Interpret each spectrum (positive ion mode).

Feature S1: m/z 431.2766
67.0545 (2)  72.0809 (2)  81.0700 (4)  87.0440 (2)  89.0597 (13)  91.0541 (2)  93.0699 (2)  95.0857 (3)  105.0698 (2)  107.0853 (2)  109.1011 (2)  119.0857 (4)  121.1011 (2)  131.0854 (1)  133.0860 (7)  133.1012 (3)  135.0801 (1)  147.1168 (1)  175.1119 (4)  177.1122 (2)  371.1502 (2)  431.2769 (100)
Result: Likely formula C24H40O5 ([M+Na]+, ion C24H40NaO5+). Confidence 0.92. RT 297 s.
Peak assignments: 431.2769 = C24H40NaO5+ (precursor); 175.1119 = C12H15O+; 147.1168 = C11H15+; 135.0801 = C9H11O+; 131.0854 = C10H11+; 121.1011 = C9H13+; 119.0857 = C9H11+; 109.1011 = C8H13+; 107.0853 = C8H11+; 105.0698 = C8H9+; 95.0857 = C7H11+; 93.0699 = C7H9+; 91.0541 = C7H7+; 87.0440 = C4H7O2+; 81.0700 = C6H9+; 67.0545 = C5H7+

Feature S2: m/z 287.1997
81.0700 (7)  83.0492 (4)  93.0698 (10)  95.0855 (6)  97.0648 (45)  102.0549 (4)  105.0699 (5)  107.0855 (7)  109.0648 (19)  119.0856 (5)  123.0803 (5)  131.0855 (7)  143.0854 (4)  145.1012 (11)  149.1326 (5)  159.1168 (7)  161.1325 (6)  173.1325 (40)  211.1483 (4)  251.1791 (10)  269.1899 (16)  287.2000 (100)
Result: Likely formula C19H26O2 ([M+H]+, ion C19H27O2+). Likely class: Steroids and steroid derivatives. Confidence 0.94. RT 299 s.
Peak assignments: 287.2000 = C19H27O2+ (precursor); 269.1899 = C19H25O+ (loss of H2O); 251.1791 = C19H23+ (loss of 2 H2O); 211.1483 = C16H19+ (loss of C3H8O2); 173.1325 = C13H17+; 161.1325 = C12H17+; 159.1168 = C12H15+; 149.1326 = C11H17+; 145.1012 = C11H13+; 143.0854 = C11H11+; 131.0855 = C10H11+; 123.0803 = C8H11O+; 119.0856 = C9H11+; 109.0648 = C7H9O+; 107.0855 = C8H11+; 105.0699 = C8H9+; 97.0648 = C6H9O+; 95.0855 = C7H11+; 93.0698 = C7H9+; 83.0492 = C5H7O+; 81.0700 = C6H9+
Ranked candidates for C19H26O2 [M+H]+: CC12CCC3C(CCC4=CC(=O)CCC43C)C1=CCC2O 45%; CC1CC2=CC(=O)CCC2C2CCC3(C)C(=O)CCC3C12 5%; CC1CC2C(CCC3(C)C(=O)CCC23)C2CCC(=O)C=C12 4%; something else 46%

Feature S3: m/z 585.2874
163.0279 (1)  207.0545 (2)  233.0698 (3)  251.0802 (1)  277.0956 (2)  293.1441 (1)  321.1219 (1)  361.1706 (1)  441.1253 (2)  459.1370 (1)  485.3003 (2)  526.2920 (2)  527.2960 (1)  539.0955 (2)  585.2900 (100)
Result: Not annotated. RT 177 s.

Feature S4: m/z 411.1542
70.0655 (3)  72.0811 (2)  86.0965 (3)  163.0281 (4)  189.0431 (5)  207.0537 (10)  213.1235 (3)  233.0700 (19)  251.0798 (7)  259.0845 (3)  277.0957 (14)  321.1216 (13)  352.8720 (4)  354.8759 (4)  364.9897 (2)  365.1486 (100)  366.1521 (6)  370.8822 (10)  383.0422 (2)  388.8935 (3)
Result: Best formula C22H22N2O6 as [M+H]+; not identified further. RT 113 s.
Peak assignments: 365.1486 = C21H21N2O4+ (loss of CH2O2); 277.0957 = C17H13N2O2+; 233.0700 = C15H9N2O+

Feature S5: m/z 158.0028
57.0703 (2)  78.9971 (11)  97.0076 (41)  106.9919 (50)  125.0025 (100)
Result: Not annotated. RT 291 s.

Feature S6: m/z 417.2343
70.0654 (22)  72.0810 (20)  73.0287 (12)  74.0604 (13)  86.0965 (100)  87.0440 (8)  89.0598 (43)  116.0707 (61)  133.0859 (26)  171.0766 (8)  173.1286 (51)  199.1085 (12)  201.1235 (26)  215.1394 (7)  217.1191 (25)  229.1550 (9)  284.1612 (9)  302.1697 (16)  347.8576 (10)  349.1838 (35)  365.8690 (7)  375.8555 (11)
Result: Likely formula C18H32N4O7 ([M+H]+, ion C18H33N4O7+). Confidence 1.00. RT 112 s.
Peak assignments: 302.1697 = C13H24N3O5+; 284.1612 = C13H22N3O4+; 229.1550 = C11H21N2O3+; 217.1191 = C9H17N2O4+; 215.1394 = C10H19N2O3+; 201.1235 = C9H17N2O3+; 199.1085 = C9H15N2O3+; 173.1286 = C8H17N2O2+; 171.0766 = C7H11N2O3+; 116.0707 = C5H10NO2+; 89.0598 = C4H9O2+; 87.0440 = C4H7O2+; 86.0965 = C5H12N+; 74.0604 = C3H8NO+; 73.0287 = C3H5O2+; 72.0810 = C4H10N+; 70.0654 = C4H8N+

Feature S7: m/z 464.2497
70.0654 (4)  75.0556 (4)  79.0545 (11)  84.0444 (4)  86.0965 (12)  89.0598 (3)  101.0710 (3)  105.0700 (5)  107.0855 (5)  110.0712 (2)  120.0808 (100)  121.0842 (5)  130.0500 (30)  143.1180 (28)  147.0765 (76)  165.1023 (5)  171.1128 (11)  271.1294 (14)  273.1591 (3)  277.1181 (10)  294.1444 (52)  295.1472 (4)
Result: Likely formula C22H33N5O6 ([M+H]+, ion C22H34N5O6+). Confidence 0.97. RT 169 s.
Peak assignments: 294.1444 = C14H20N3O4+; 277.1181 = C14H17N2O4+; 271.1294 = C12H19N2O5+; 171.1128 = C8H15N2O2+; 165.1023 = C9H13N2O+; 147.0765 = C5H11N2O3+; 143.1180 = C7H15N2O+; 130.0500 = C5H8NO3+; 120.0808 = C8H10N+; 107.0855 = C8H11+; 105.0700 = C8H9+; 86.0965 = C5H12N+; 79.0545 = C6H7+; 75.0556 = C2H7N2O+

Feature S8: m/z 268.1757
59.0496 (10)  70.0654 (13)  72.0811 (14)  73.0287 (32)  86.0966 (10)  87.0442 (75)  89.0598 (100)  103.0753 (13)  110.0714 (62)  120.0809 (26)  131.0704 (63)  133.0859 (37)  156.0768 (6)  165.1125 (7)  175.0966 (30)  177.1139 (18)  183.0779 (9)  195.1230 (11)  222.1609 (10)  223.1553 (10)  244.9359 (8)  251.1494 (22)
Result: The ion is C11H26NO6+. Confidence 0.98. RT 127 s.
Peak assignments: 251.1494 = C11H23O6+ (loss of NH3); 223.1553 = C10H23O5+ (loss of CH3NO); 195.1230 = C8H19O5+ (loss of C3H7NO); 177.1139 = C11H15NO+•; 175.0966 = C8H15O4+ (loss of C3H11NO2); 165.1125 = C7H17O4+; 131.0704 = C6H11O3+; 103.0753 = C5H11O2+; 89.0598 = C4H9O2+; 87.0442 = C4H7O2+; 73.0287 = C3H5O2+; 59.0496 = C3H7O+

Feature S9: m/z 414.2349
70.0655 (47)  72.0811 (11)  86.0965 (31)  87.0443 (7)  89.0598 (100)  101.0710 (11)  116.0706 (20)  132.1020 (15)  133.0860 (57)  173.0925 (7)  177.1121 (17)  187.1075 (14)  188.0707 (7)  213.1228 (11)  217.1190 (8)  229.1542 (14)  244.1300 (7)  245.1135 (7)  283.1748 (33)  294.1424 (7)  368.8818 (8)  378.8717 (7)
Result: Likely formula C18H31N5O6 ([M+H]+, ion C18H32N5O6+). Confidence 0.95. RT 62 s.
Peak assignments: 294.1424 = C9H20N5O6+; 245.1135 = C10H17N2O5+; 244.1300 = C10H18N3O4+; 229.1542 = C11H21N2O3+; 217.1190 = C9H17N2O4+; 213.1228 = C10H17N2O3+; 188.0707 = C11H10NO2+; 187.1075 = C8H15N2O3+; 177.1121 = C8H17O4+; 173.0925 = C7H13N2O3+; 132.1020 = C6H14NO2+; 116.0706 = C5H10NO2+; 101.0710 = C4H9N2O+; 89.0598 = C4H9O2+; 87.0443 = C4H7O2+; 86.0965 = C5H12N+; 72.0811 = C4H10N+; 70.0655 = C4H8N+

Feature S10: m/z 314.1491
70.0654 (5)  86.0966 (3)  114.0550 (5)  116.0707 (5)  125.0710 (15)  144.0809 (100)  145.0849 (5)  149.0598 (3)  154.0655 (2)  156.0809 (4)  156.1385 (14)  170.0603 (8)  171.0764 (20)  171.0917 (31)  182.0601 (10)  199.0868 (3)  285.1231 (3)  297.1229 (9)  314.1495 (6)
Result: Likely formula C17H19N3O3 ([M+H]+, ion C17H20N3O3+). Confidence 0.94. RT 174 s.
Peak assignments: 314.1495 = C17H20N3O3+ (precursor); 297.1229 = C17H17N2O3+ (loss of NH3); 182.0601 = C12H8NO+; 171.0917 = C11H11N2+; 171.0764 = C7H11N2O3+; 170.0603 = C11H8NO+; 144.0809 = C10H10N+; 125.0710 = C6H9N2O+; 116.0707 = C5H10NO2+; 114.0550 = C5H8NO2+; 70.0654 = C4H8N+
Ranked candidates for C17H19N3O3 [M+H]+: O=C(O)C1CCCN1C(=O)C1Cc2c([nH]c3ccccc23)CN1 (in silico) 19%; something else 81%

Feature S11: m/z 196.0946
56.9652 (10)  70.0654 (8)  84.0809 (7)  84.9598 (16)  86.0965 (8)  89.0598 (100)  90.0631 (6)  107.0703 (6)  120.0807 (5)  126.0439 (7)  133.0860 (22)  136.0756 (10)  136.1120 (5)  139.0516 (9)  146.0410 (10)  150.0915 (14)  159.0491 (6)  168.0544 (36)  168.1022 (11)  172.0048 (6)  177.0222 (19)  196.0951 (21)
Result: Likely formula C8H15NO3 ([M+Na]+, ion C8H15NNaO3+). Likely class: Carboxylic acids and derivatives. Another ion of the same compound would help confirm this. Confidence 0.91. RT 136 s.
Peak assignments: 196.0951 = C8H15NNaO3+ (precursor); 136.0756 = C8H10NO+ (loss of H5NaO2); 120.0807 = C8H10N+ (loss of H5NaO3); 107.0703 = C4H11O3+ (loss of C4H4NNa); 89.0598 = C4H9O2+; 86.0965 = C5H12N+; 84.0809 = C5H10N+; 70.0654 = C4H8N+

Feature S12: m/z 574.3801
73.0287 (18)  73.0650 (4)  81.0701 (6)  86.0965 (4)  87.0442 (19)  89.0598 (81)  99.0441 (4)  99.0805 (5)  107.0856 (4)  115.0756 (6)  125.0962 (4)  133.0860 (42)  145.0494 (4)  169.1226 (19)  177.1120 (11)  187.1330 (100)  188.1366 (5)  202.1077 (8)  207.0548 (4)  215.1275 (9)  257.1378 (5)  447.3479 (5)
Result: Likely formula C26H52O12 ([M+NH4]+, ion C26H56NO12+). Likely class: Fatty Acyls. Confidence 0.94. RT 233 s.
Peak assignments: 257.1378 = C13H21O5+; 215.1275 = C11H19O4+; 202.1077 = C9H16NO4+; 187.1330 = C10H19O3+; 177.1120 = C8H17O4+; 169.1226 = C10H17O2+; 115.0756 = C6H11O2+; 107.0856 = C8H11+; 99.0805 = C6H11O+; 89.0598 = C4H9O2+; 87.0442 = C4H7O2+; 81.0701 = C6H9+; 73.0287 = C3H5O2+
Ranked candidates for C26H52O12 [M+NH4]+: O=C(CCCCCCCO)OCCOCCOCCOCCOCCOCCOCCOCCOCCO (in silico) 16%; CCCCCC(O)CC(=O)OCCOCCOCCOCCOCCOCCOCCOCCOCCO (in silico) 3%; something else 81%

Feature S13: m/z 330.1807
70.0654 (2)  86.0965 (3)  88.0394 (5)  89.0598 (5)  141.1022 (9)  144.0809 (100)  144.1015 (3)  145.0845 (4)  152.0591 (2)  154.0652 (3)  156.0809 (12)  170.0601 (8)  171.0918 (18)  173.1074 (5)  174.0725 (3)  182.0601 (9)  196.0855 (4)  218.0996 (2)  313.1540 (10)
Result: Likely formula C18H23N3O3 ([M+H]+, ion C18H24N3O3+). Confidence 0.98. RT 198 s.
Peak assignments: 313.1540 = C18H21N2O3+ (loss of NH3); 182.0601 = C12H8NO+; 173.1074 = C11H13N2+; 171.0918 = C11H11N2+; 170.0601 = C11H8NO+; 156.0809 = C11H10N+; 144.0809 = C10H10N+; 141.1022 = C7H13N2O+; 88.0394 = C3H6NO2+
Ranked candidates for C18H23N3O3 [M+H]+: CC(C)CC(NC(=O)C1Cc2c([nH]c3ccccc23)CN1)C(=O)O (in silico) 10%; CCC(C)C(NC(=O)C1Cc2c([nH]c3ccccc23)CN1)C(=O)O (in silico) 3%; something else 87%

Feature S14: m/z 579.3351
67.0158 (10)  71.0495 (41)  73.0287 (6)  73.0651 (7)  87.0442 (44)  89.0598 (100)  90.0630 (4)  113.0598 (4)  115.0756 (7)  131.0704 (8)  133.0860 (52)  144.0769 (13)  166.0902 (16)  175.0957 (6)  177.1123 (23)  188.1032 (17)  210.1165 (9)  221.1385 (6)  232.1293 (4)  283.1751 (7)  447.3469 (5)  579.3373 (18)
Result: Likely formula C26H52O12 ([M+Na]+, ion C26H52NaO12+). Likely class: Fatty Acyls. Another ion of the same compound would help confirm this. Confidence 0.92. RT 233 s.
Peak assignments: 579.3373 = C26H52NaO12+ (precursor); 283.1751 = C12H27O7+; 221.1385 = C10H21O5+; 177.1123 = C8H17O4+; 175.0957 = C8H15O4+; 131.0704 = C6H11O3+; 115.0756 = C6H11O2+; 89.0598 = C4H9O2+; 87.0442 = C4H7O2+; 73.0651 = C4H9O+; 73.0287 = C3H5O2+; 71.0495 = C4H7O+; 67.0158 = C2H4NaO+

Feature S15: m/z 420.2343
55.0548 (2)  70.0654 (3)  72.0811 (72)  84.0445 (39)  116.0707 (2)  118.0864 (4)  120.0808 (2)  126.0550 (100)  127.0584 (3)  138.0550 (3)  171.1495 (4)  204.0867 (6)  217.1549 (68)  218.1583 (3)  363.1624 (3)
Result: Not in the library, but it fragments like Aspartylglycosamine (CC(=O)NC1C(NC(=O)CC(N)C(=O)O)OC(CO)C(O)C1O) offset by +84.0939 = +C6H12. 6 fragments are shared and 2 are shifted. Likely C18H33N3O8, observed as [M+H]+. The link is tentative. RT 160 s.
Peak assignments: 217.1549 = C10H21N2O3+; 204.0867 = C8H14NO5+; 171.1495 = C9H19N2O+; 138.0550 = C7H8NO2+; 126.0550 = C6H8NO2+; 84.0445 = C4H6NO+

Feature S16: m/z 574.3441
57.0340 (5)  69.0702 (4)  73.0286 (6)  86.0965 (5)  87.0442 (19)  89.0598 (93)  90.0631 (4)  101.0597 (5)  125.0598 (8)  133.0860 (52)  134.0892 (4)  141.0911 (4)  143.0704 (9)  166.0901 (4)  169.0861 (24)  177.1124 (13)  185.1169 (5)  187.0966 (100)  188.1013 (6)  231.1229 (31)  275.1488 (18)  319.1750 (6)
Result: Likely formula C25H48O13 ([M+NH4]+, ion C25H52NO13+). Confidence 0.94. RT 214 s.
Peak assignments: 275.1488 = C13H23O6+; 231.1229 = C11H19O5+; 187.0966 = C9H15O4+; 185.1169 = C10H17O3+; 177.1124 = C8H17O4+; 169.0861 = C9H13O3+; 143.0704 = C7H11O3+; 141.0911 = C8H13O2+; 125.0598 = C7H9O2+; 101.0597 = C5H9O2+; 89.0598 = C4H9O2+; 87.0442 = C4H7O2+; 73.0286 = C3H5O2+; 69.0702 = C5H9+; 57.0340 = C3H5O+
Ranked candidates for C25H48O13 [M+NH4]+: O=C(O)CCCCCC(=O)OCCOCCOCCOCCOCCOCCOCCOCCOCCO (in silico) 19%; something else 81%

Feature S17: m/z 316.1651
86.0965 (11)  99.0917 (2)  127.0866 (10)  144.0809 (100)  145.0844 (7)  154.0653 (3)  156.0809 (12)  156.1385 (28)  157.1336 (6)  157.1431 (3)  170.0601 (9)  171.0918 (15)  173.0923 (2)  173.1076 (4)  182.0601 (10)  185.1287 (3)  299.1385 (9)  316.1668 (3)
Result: Likely formula C17H21N3O3 ([M+H]+, ion C17H22N3O3+). Likely class: Carboxylic acids and derivatives. Confidence 0.96. RT 169 s.
Peak assignments: 316.1668 = C17H22N3O3+ (precursor); 299.1385 = C17H19N2O3+ (loss of NH3); 182.0601 = C12H8NO+; 173.1076 = C11H13N2+; 171.0918 = C11H11N2+; 170.0601 = C11H8NO+; 157.1336 = C8H17N2O+; 156.1385 = C9H18NO+; 156.0809 = C11H10N+; 144.0809 = C10H10N+; 127.0866 = C6H11N2O+; 86.0965 = C5H12N+
Ranked candidates for C17H21N3O3 [M+H]+: CC(C)C(NC(=O)C1Cc2c([nH]c3ccccc23)CN1)C(=O)O (in silico) 20%; CC(C)C(NC(=O)N1CCc2c([nH]c3ccccc23)C1)C(=O)O 4%; something else 76%

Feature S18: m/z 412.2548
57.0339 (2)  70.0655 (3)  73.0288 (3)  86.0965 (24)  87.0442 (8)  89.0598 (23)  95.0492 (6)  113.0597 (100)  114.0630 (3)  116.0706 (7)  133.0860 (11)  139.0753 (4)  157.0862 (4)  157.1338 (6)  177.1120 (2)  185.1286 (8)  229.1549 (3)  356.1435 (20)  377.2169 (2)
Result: The ion is C18H38NO9+. Confidence 0.97. RT 186 s.
Peak assignments: 157.0862 = C8H13O3+; 113.0597 = C6H9O2+; 95.0492 = C6H7O+; 89.0598 = C4H9O2+; 87.0442 = C4H7O2+

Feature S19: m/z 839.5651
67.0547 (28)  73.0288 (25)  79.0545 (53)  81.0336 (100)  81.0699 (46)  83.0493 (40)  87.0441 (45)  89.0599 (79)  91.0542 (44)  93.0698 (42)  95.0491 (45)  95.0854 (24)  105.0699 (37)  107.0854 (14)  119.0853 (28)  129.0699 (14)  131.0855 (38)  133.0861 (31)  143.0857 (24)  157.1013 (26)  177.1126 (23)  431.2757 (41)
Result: The ion is C48H80NaO10+. Confidence 0.92. RT 297 s.
Peak assignments: 157.1013 = C12H13+; 143.0857 = C11H11+; 131.0855 = C10H11+; 129.0699 = C10H9+; 119.0853 = C9H11+; 107.0854 = C8H11+; 105.0699 = C8H9+; 95.0854 = C7H11+; 95.0491 = C6H7O+; 93.0698 = C7H9+; 91.0542 = C7H7+; 87.0441 = C4H7O2+; 83.0493 = C5H7O+; 81.0699 = C6H9+; 81.0336 = C5H5O+; 79.0545 = C6H7+; 73.0288 = C3H5O2+; 67.0547 = C5H7+

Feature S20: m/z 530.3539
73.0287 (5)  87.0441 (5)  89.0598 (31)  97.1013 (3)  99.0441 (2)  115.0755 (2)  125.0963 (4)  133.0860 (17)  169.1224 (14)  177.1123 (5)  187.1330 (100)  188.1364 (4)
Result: Likely formula C24H48O11 ([M+NH4]+, ion C24H52NO11+). Likely class: Fatty Acyls. Confidence 0.99. RT 229 s.
Peak assignments: 187.1330 = C10H19O3+; 177.1123 = C8H17O4+; 169.1224 = C10H17O2+; 89.0598 = C4H9O2+; 87.0441 = C4H7O2+; 73.0287 = C3H5O2+
Ranked candidates for C24H48O11 [M+NH4]+: O=C(CCCCCCCO)OCCOCCOCCOCCOCCOCCOCCOCCO (in silico) 20%; something else 80%

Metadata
Organism: Homo sapiens
Instrument: Q Exactive
Study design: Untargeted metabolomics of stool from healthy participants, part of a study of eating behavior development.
Sample metadata: material: stool; extract: ethanol-water (9:1); method: C18 RP-UHPLC, Q Exactive, positive mode; clinical group: healthy
Data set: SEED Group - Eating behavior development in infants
